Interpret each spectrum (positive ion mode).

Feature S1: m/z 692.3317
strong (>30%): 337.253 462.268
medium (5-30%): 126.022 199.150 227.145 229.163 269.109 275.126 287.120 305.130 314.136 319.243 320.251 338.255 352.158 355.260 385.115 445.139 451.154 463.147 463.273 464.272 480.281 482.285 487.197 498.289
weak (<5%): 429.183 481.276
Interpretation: C32H54NO13S+; most likely C32H53NO13S as [M+H]+. No structure assigned. Likely class: Steroids and steroid derivatives. Confidence 0.92. RT = 3.6 min.
Structure candidates for C32H53NO13S [M+H]+, most likely first: 0.17 CC(CCC(=O)NCCS(=O)(=O)O)C1CCC2C3C(O)CC4CC(OC5OC(C(=O)O)C(O)C(O)C5O)CCC4(C)C3CC(O)C12C (in silico); 0.83 none of these
Peak assignments: 498.289: C29H40NO6+ (C3H14O7S lost); 464.272: C22H42NO7S+; 463.147: C19H27O13+; 462.268: C29H36NO4+; 429.183: C17H33O10S+; 385.115: C17H21O10+; 352.158: C21H22NO4+; 337.253: C24H33O+; 319.243: C24H31+; 287.120: C13H21NO4S+•; 229.163: C13H25OS+; 227.145: C16H19O+; 199.150: C15H19+

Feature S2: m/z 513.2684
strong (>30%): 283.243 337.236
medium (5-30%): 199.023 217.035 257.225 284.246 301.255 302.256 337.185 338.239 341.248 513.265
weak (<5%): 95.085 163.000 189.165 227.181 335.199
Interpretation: C24H42NaO10+; most likely C24H42O10 as [M+Na]+. No structure assigned. Likely class: Fatty Acyls. Confidence 0.95. RT = 5.2 min.
Structure candidates for C24H42O10 [M+Na]+, most likely first: 0.08 12-O-Glucuronoside-13-hydroxyoctadec-9Z-enoate, CCCCCC(OC1OC(C(=O)O)C(O)C(O)C1O)C(O)CC=CCCCCCCCC(=O)O; 0.07 10-Hydroxy-octadec-12Z-enoate-9-glucuronide, CCCCCC=CCC(O)C(CCCCCCCC(=O)O)OC1OC(C(=O)O)C(O)C(O)C1O; 0.07 9-Hydroxy-10-O-glucuronoside-12Z-octadecenoate, CCCCCC=CCC(OC1OC(C(=O)O)C(O)C(O)C1O)C(O)CCCCCCCC(=O)O; 0.04 12-Hydroxy-13-O-glucuronoside-octadec-9Z-enoate, CCCCCC(O)C(CC=CCCCCCCCC(=O)O)OC1OC(C(=O)O)C(O)C(O)C1O; 0.74 none of these
Peak assignments: 513.265: C24H42NaO10+ precursor; 337.236: C18H34NaO4+ (C6H8O6 lost); 301.255: C21H33O+; 283.243: C21H31+; 227.181: C17H23+; 217.035: C8H9O7+; 199.023: C6H8NaO6+; 189.165: C14H21+; 95.085: C7H11+

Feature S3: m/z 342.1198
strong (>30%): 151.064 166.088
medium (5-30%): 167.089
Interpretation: Composition C15H20NO8+; not identified further. Confidence 0.94. RT = 3.2 min.
Peak assignments: 166.088: C9H12NO2+ (C6H8O6 lost); 151.064: C8H9NO2+•

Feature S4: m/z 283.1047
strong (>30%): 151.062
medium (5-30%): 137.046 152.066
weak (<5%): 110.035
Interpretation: Composition C11H15N4O5+; not identified further. Confidence 0.94. RT = 0.5 min.
Peak assignments: 151.062: C6H7N4O+ (C5H8O4 lost); 137.046: C5H5N4O+ (C6H10O4 lost); 110.035: C4H4N3O+ (C7H11NO4 lost)

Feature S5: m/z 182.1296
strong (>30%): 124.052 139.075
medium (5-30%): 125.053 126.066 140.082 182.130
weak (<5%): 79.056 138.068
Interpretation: C9H16N3O+; most likely C9H15N3O as [M+H]+. No structure assigned. Confidence 0.98. RT = 2.9 min.
Peak assignments: 182.130: C9H16N3O+ precursor; 140.082: C6H10N3O+ (C3H6 lost); 139.075: C6H9N3O+•; 138.068: C6H8N3O+ (C3H8 lost); 126.066: C5H8N3O+ (C4H8 lost); 124.052: C5H6N3O+ (C4H10 lost); 79.056: C6H7+ (C3H9N3O lost)

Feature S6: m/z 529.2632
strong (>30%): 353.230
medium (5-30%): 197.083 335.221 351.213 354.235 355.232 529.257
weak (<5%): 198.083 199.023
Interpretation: C24H42NaO11+; most likely C24H42O11 as [M+Na]+. No structure assigned. Confidence 0.92. RT = 4.3 min.
Peak assignments: 353.230: C18H34NaO5+ (C6H8O6 lost); 335.221: C18H32NaO4+ (C6H10O7 lost); 199.023: C6H8NaO6+; 197.083: C10H13O4+

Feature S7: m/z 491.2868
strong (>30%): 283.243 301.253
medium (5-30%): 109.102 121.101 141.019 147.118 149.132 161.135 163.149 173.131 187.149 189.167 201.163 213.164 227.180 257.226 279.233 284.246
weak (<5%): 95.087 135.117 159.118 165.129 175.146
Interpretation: C24H43O10+; most likely C24H42O10 as [M+H]+. No structure assigned. Likely class: Fatty Acyls. This ion alone may not settle the call. Confidence 0.90. RT = 5.2 min.
Peak assignments: 283.243: C21H31+; 279.233: C18H31O2+; 227.180: C17H23+; 213.164: C16H21+; 187.149: C14H19+; 165.129: C11H17O+; 163.149: C12H19+; 159.118: C12H15+; 147.118: C11H15+; 141.019: C6H5O4+; 135.117: C10H15+; 121.101: C9H13+; 109.102: C8H13+; 95.087: C7H11+

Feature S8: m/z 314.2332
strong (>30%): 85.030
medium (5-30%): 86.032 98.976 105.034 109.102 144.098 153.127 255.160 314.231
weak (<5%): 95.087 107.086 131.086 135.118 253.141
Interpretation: Composition C17H32NO4+; not identified further. Likely class: Fatty Acyls. Confidence 1.00. RT = 4.4 min.
Peak assignments: 314.231: C17H32NO4+ precursor; 255.160: C14H23O4+ (C3H9N lost); 135.118: C10H15+ (C7H17NO4 lost); 131.086: C10H11+ (C7H21NO4 lost); 109.102: C8H13+; 107.086: C8H11+; 105.034: C7H5O+; 85.030: C4H5O2+

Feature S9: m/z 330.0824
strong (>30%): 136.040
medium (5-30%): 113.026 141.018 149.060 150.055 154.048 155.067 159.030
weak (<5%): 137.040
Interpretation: C13H16NO9+; most likely C13H15NO9 as [M+H]+. No structure assigned. Likely class: Organooxygen compounds. Confidence 0.98. RT = 0.9 min.
Peak assignments: 159.030: C6H7O5+ (C7H9NO4 lost); 150.055: C8H8NO2+ (C5H8O7 lost); 149.060: C9H9O2+ (C4H7NO7 lost); 136.040: C7H6NO2+ (C6H10O7 lost)

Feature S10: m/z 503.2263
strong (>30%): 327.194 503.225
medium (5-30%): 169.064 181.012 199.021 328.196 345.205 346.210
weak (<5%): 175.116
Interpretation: C25H36NaO9+; most likely C25H36O9 as [M+Na]+. No structure assigned. Confidence 0.90. RT = 4.3 min.
Structure candidates for C25H36O9 [M+Na]+, most likely first: 0.22 11-Oxo-androsterone glucuronide, CC12CC(=O)C3C(CCC4CC(OC5OC(C(=O)O)C(O)C(O)C5O)CCC43C)C1CCC2=O; 0.78 none of these
Peak assignments: 503.225: C25H36NaO9+ precursor; 345.205: C19H30NaO4+ (C6H6O5 lost); 327.194: C19H28NaO3+ (C6H8O6 lost); 181.012: C6H6NaO5+; 169.064: C10H10NaO+

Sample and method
Species: Homo sapiens
Mass spectrometer: maXis
Sample metadata: clinical group: pregnant; treatment: after probiotic supplement; method: C18 RP-UHPLC, positive, Bruker maXis Impact; material: urine
Study: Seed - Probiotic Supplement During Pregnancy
